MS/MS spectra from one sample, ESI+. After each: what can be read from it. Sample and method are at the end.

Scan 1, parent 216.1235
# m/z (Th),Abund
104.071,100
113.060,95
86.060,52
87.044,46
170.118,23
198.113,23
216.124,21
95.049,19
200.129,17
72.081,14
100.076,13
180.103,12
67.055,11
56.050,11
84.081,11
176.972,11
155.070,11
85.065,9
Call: Main product ions: 113.060 C6H9O2+, 104.071 C4H10NO2+, 87.044 C4H7O2+, 86.060 C4H8NO+. Composition C10H18NO4+; not identified further. Confidence 1.00. Retention 1.6 min.

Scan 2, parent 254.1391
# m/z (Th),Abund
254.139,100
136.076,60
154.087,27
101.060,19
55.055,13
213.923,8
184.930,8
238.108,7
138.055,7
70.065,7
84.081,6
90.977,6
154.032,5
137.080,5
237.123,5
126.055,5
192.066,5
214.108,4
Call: Main product ions: 154.087 C8H12NO2+, 136.076 C8H10NO+, 101.060 C5H9O2+, 55.055 C4H7+. Composition C13H20NO4+; not identified further. Confidence 0.96. Retention 1.6 min.

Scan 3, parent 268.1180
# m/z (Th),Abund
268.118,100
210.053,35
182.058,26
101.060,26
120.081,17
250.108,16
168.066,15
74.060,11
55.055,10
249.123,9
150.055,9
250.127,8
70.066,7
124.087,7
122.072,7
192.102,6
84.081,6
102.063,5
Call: Assigned ions: 120.081 C8H10N+, 101.060 C5H9O2+. Ion formula probably C13H18NO5+. Confidence 0.52. Retention 1.5 min.

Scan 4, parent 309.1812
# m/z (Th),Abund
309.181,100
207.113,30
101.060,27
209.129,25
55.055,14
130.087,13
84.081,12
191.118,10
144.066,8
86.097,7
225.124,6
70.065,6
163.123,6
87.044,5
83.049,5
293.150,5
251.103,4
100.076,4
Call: Composition C16H25N2O4+; not identified further. Confidence 0.96. Retention 1.5 min.

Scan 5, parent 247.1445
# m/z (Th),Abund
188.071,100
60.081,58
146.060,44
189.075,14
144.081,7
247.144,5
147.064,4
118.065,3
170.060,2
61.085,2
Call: Losses: C3H9N (trimethylamine) to 188.071. Characteristic ions: 60.081 protonated trimethylamine. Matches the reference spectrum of Hypaphorine. Formula C14H18N2O2, ion [M+H]+, structure C(c1c[nH]c2ccccc12)C(C(=O)[O-])[N+](C)(C)C. (Organic acids and derivatives / Carboxylic acids and derivatives). Retention 1.6 min.

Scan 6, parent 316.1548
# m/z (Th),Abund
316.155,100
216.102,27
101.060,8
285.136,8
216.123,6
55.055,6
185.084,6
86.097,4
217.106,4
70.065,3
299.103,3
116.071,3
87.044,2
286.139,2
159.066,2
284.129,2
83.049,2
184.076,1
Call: Composition C18H22NO4+; not identified further. Confidence 0.98. Retention 1.6 min.

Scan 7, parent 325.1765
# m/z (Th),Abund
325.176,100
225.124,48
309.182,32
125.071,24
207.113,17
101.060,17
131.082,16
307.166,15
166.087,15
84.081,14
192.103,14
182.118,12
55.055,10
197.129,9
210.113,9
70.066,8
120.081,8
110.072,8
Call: Ion formula probably C16H25N2O5+. Confidence 0.78. Retention 1.5 min.

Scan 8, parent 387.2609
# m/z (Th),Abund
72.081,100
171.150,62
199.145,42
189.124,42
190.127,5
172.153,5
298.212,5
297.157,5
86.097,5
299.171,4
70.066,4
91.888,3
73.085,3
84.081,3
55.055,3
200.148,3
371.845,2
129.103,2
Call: Fragments: 298.212 C15H28N3O3+, 199.145 C10H19N2O2+, 189.124 C8H17N2O3+, 171.150 C9H19N2O+, 86.097 C5H12N+, 72.081 C4H10N+. C18H35N4O5+; most likely C18H34N4O5 as [M+H]+. No structure assigned. Likely class: Polypeptides. Confidence 0.99. Retention 1.5 min.
Possible structures for C18H34N4O5 [M+H]+ (probability): CC(NC(=O)C(NC(=O)C(NC(=O)C(N)C(C)C)C(C)C)C(C)C)C(=O)O (in silico) 0.14; none of these 0.86

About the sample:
Organism or sample type: Homo sapiens
Mass spectrometer: Q Exactive
Material: feces
Treatment: vegan diet
Material form: aqueous
Method: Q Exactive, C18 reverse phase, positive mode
Extract: methanol-water (1:1)
Study: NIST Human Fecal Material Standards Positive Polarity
